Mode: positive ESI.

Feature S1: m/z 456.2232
89.0598 61 C4H9O2+
99.0441 15 C5H7O2+
133.0860 38 C6H13O3+
183.1380 100 C11H19O2+
283.1743 25
361.1646 12 C20H25O6+ (loss of C2H9NO3)
389.1578 12
403.1694 12
421.1856 22 C22H29O8+ (loss of H2O + NH3)
439.1983 12
Result: Likely formula C22H30O9 ([M+NH4]+, ion C22H34NO9+). Estimated probability 0.98. RT = 6.9 min

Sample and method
Source given for the study: Ocean Environmental Samples
Instrument: Q Exactive
Sample: method: Q Exactive
Project: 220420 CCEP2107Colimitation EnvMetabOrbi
Tags: Ocean
MassIVE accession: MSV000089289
